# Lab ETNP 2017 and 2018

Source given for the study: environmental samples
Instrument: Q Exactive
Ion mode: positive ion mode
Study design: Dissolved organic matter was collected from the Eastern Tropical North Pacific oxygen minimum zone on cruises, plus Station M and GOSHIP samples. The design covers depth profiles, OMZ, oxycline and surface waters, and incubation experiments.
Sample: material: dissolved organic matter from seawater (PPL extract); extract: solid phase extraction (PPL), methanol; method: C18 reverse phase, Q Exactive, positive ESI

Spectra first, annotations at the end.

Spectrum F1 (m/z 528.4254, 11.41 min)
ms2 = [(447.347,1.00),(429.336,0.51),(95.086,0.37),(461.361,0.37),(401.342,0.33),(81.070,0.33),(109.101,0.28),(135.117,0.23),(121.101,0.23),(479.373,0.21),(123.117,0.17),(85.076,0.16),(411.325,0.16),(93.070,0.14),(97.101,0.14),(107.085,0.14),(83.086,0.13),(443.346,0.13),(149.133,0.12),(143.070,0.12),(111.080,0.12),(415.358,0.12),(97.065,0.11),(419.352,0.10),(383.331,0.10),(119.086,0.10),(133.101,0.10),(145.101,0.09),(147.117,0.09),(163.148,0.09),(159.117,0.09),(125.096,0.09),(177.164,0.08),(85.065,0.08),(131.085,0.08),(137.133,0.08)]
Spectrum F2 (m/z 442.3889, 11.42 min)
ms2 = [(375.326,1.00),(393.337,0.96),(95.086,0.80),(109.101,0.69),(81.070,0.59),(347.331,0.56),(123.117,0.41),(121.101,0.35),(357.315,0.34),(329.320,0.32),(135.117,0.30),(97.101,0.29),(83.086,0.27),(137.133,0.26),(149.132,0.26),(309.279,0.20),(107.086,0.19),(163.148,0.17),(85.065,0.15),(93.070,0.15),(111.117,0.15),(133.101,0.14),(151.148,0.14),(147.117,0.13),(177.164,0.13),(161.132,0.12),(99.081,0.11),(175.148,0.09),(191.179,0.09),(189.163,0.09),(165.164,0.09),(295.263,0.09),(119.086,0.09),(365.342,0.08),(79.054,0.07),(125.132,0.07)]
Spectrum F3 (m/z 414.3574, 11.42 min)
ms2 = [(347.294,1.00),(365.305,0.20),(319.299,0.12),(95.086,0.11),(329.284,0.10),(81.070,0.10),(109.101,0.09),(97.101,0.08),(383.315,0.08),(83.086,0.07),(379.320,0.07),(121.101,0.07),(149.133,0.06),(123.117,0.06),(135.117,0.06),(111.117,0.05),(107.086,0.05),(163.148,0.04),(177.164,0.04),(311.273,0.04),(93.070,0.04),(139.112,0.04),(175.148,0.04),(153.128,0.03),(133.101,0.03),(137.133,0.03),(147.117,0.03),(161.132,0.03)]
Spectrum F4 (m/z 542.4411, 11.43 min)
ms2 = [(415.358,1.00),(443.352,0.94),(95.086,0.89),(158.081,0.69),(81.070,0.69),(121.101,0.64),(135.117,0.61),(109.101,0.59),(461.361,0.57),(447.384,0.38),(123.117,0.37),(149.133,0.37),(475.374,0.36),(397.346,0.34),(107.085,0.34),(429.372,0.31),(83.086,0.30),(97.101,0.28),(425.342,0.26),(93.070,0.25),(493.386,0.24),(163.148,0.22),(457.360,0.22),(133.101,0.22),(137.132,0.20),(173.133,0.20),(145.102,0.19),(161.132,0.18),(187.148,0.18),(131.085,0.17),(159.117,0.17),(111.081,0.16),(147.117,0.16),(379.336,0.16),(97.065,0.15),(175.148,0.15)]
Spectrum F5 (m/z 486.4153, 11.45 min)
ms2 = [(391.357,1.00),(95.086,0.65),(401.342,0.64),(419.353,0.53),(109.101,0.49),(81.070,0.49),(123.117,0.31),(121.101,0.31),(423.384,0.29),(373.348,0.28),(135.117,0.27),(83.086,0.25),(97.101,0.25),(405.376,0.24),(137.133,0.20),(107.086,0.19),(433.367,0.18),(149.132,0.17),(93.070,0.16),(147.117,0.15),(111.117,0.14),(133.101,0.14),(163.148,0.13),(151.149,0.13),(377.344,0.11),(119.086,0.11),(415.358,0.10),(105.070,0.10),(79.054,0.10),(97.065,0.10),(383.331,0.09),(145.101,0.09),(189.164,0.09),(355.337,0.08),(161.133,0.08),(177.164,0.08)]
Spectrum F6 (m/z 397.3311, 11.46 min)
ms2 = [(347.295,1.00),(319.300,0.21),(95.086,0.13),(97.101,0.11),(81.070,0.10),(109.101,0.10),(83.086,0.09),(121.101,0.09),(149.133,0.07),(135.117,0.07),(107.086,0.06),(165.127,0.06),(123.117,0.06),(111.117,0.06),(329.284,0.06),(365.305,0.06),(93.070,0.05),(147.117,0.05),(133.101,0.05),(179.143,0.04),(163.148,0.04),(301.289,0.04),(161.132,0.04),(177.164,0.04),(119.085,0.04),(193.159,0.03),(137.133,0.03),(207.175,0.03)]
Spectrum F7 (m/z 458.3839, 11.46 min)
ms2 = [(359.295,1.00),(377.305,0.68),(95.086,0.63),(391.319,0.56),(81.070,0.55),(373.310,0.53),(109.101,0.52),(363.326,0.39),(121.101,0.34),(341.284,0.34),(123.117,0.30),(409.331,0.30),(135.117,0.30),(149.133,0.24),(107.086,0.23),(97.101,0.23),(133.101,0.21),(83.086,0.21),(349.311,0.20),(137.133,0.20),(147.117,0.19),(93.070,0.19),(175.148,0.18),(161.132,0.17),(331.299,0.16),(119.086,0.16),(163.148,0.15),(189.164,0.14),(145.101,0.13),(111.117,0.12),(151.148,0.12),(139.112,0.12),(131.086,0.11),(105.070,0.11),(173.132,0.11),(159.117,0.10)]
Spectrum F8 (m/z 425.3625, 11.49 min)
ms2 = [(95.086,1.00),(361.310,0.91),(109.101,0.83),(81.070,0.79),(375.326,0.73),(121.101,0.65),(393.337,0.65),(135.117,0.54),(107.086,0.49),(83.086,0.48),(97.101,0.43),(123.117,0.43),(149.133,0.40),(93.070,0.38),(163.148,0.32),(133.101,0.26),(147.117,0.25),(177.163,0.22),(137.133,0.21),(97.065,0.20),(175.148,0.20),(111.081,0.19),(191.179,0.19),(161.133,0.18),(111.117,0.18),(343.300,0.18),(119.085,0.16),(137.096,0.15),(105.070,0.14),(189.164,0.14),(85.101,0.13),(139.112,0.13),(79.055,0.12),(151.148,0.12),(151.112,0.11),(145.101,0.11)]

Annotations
F1 (528.4254): Ion C30H58NO6+, likely [M+NH4]+ of C30H54O6; structure open.
Fragment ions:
- 81.070 C6H9+
- 83.086 C6H11+
- 85.065 C5H9O+
- 93.070 C7H9+
- 95.086 C7H11+
- 97.065 C6H9O+
- 97.101 C7H13+
- 107.085 C8H11+
- 109.101 C8H13+
- 111.080 C7H11O+
- 119.086 C9H11+
- 121.101 C9H13+
- 123.117 C9H15+
- 125.096 C8H13O+
- 131.085 C10H11+
- 133.101 C10H13+
- 135.117 C10H15+
- 137.133 C10H17+
- 143.070 C7H11O3+
- 145.101 C11H13+
- 147.117 C11H15+
- 149.133 C11H17+
- 159.117 C12H15+
- 163.148 C12H19+
- 177.164 C13H21+
- 383.331 C27H43O+
- 401.342 C27H45O2+
- 411.325 C28H43O2+
- 415.358 C28H47O2+
- 419.352 C27H47O3+
- 429.336 C28H45O3+
- 447.347 C28H47O4+
- 479.373 C29H51O5+
F2 (442.3889): Composition C26H52NO4+; not identified further.
Fragment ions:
- 79.054 C6H7+
- 81.070 C6H9+
- 83.086 C6H11+
- 85.065 C5H9O+
- 93.070 C7H9+
- 95.086 C7H11+
- 97.101 C7H13+
- 99.081 C6H11O+
- 107.086 C8H11+
- 109.101 C8H13+
- 111.117 C8H15+
- 119.086 C9H11+
- 121.101 C9H13+
- 123.117 C9H15+
- 125.132 C9H17+
- 133.101 C10H13+
- 135.117 C10H15+
- 137.133 C10H17+
- 147.117 C11H15+
- 149.132 C11H17+
- 151.148 C11H19+
- 161.132 C12H17+
- 163.148 C12H19+
- 165.164 C12H21+
- 175.148 C13H19+
- 177.164 C13H21+
- 189.163 C14H21+
- 191.179 C14H23+
- 295.263 C19H35O2+
- 309.279 C20H37O2+
- 329.320 C24H41+
- 347.331 C24H43O+
- 357.315 C25H41O+
- 365.342 C24H45O2+
- 375.326 C25H43O2+
- 393.337 C25H45O3+
F3 (414.3574): Composition C24H48NO4+; not identified further.
Fragment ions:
- 81.070 C6H9+
- 83.086 C6H11+
- 95.086 C7H11+
- 97.101 C7H13+
- 107.086 C8H11+
- 109.101 C8H13+
- 111.117 C8H15+
- 121.101 C9H13+
- 123.117 C9H15+
- 135.117 C10H15+
- 149.133 C11H17+
- 163.148 C12H19+
- 177.164 C13H21+
- 311.273 C23H35+
- 319.299 C22H39O+
- 329.284 C23H37O+
- 347.294 C23H39O2+
- 365.305 C23H41O3+
- 379.320 C24H43O3+
- 383.315 C23H43O4+
F4 (542.4411): Composition C31H60NO6+; not identified further.
Fragment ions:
- 81.070 C6H9+
- 83.086 C6H11+
- 93.070 C7H9+
- 95.086 C7H11+
- 97.065 C6H9O+
- 97.101 C7H13+
- 107.085 C8H11+
- 109.101 C8H13+
- 111.081 C7H11O+
- 121.101 C9H13+
- 123.117 C9H15+
- 131.085 C10H11+
- 133.101 C10H13+
- 135.117 C10H15+
- 137.132 C10H17+
- 145.102 C11H13+
- 147.117 C11H15+
- 149.133 C11H17+
- 158.081 C7H12NO3+
- 159.117 C12H15+
- 161.132 C12H17+
- 163.148 C12H19+
- 173.133 C13H17+
- 175.148 C13H19+
- 187.148 C14H19+
- 379.336 C28H43+
- 397.346 C28H45O+
- 415.358 C28H47O2+
- 425.342 C29H45O2+
- 429.372 C29H49O2+
- 443.352 C29H47O3+
- 447.384 C29H51O3+
F5 (486.4153): Ion C28H56NO5+, likely [M+NH4]+ of C28H52O5; structure open.
Fragment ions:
- 79.054 C6H7+
- 81.070 C6H9+
- 83.086 C6H11+
- 93.070 C7H9+
- 95.086 C7H11+
- 97.065 C6H9O+
- 97.101 C7H13+
- 105.070 C8H9+
- 107.086 C8H11+
- 109.101 C8H13+
- 111.117 C8H15+
- 119.086 C9H11+
- 121.101 C9H13+
- 123.117 C9H15+
- 133.101 C10H13+
- 135.117 C10H15+
- 137.133 C10H17+
- 145.101 C11H13+
- 147.117 C11H15+
- 149.132 C11H17+
- 151.149 C11H19+
- 161.133 C12H17+
- 163.148 C12H19+
- 177.164 C13H21+
- 189.164 C14H21+
- 355.337 C26H43+
- 383.331 C27H43O+
- 391.357 C26H47O2+
- 401.342 C27H45O2+
- 415.358 C28H47O2+
- 419.353 C27H47O3+
- 423.384 C27H51O3+
- 433.367 C28H49O3+
F6 (397.3311): Composition C24H45O4+; not identified further. Class: Fatty Acyls.
Fragment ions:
- 81.070 C6H9+
- 83.086 C6H11+
- 93.070 C7H9+
- 95.086 C7H11+
- 97.101 C7H13+
- 107.086 C8H11+
- 109.101 C8H13+
- 111.117 C8H15+
- 121.101 C9H13+
- 123.117 C9H15+
- 133.101 C10H13+
- 135.117 C10H15+
- 147.117 C11H15+
- 149.133 C11H17+
- 163.148 C12H19+
- 165.127 C11H17O+
- 179.143 C12H19O+
- 319.300 C22H39O+
- 329.284 C23H37O+
- 347.295 C23H39O2+
- 365.305 C23H41O3+
F7 (458.3839): Ion C26H52NO5+, likely [M+NH4]+ of C26H48O5; structure open.
Fragment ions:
- 81.070 C6H9+
- 83.086 C6H11+
- 93.070 C7H9+
- 95.086 C7H11+
- 97.101 C7H13+
- 105.070 C8H9+
- 107.086 C8H11+
- 109.101 C8H13+
- 111.117 C8H15+
- 119.086 C9H11+
- 121.101 C9H13+
- 123.117 C9H15+
- 131.086 C10H11+
- 133.101 C10H13+
- 135.117 C10H15+
- 137.133 C10H17+
- 139.112 C9H15O+
- 145.101 C11H13+
- 147.117 C11H15+
- 149.133 C11H17+
- 151.148 C11H19+
- 159.117 C12H15+
- 161.132 C12H17+
- 163.148 C12H19+
- 173.132 C13H17+
- 175.148 C13H19+
- 189.164 C14H21+
- 331.299 C23H39O+
- 341.284 C24H37O+
- 349.311 C23H41O2+
- 359.295 C24H39O2+
- 363.326 C24H43O2+
- 373.310 C25H41O2+
- 377.305 C24H41O3+
- 409.331 C25H45O4+
F8 (425.3625): Composition C26H49O4+; not identified further.
Fragment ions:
- 79.055 C6H7+
- 81.070 C6H9+
- 83.086 C6H11+
- 85.101 C6H13+
- 93.070 C7H9+
- 95.086 C7H11+
- 97.065 C6H9O+
- 97.101 C7H13+
- 105.070 C8H9+
- 107.086 C8H11+
- 109.101 C8H13+
- 111.081 C7H11O+
- 111.117 C8H15+
- 119.085 C9H11+
- 121.101 C9H13+
- 123.117 C9H15+
- 133.101 C10H13+
- 135.117 C10H15+
- 137.096 C9H13O+
- 137.133 C10H17+
- 139.112 C9H15O+
- 145.101 C11H13+
- 147.117 C11H15+
- 149.133 C11H17+
- 151.112 C10H15O+
- 151.148 C11H19+
- 161.133 C12H17+
- 163.148 C12H19+
- 175.148 C13H19+
- 177.163 C13H21+
- 189.164 C14H21+
- 191.179 C14H23+
- 343.300 C24H39O+
- 361.310 C24H41O2+
- 375.326 C25H43O2+
- 393.337 C25H45O3+
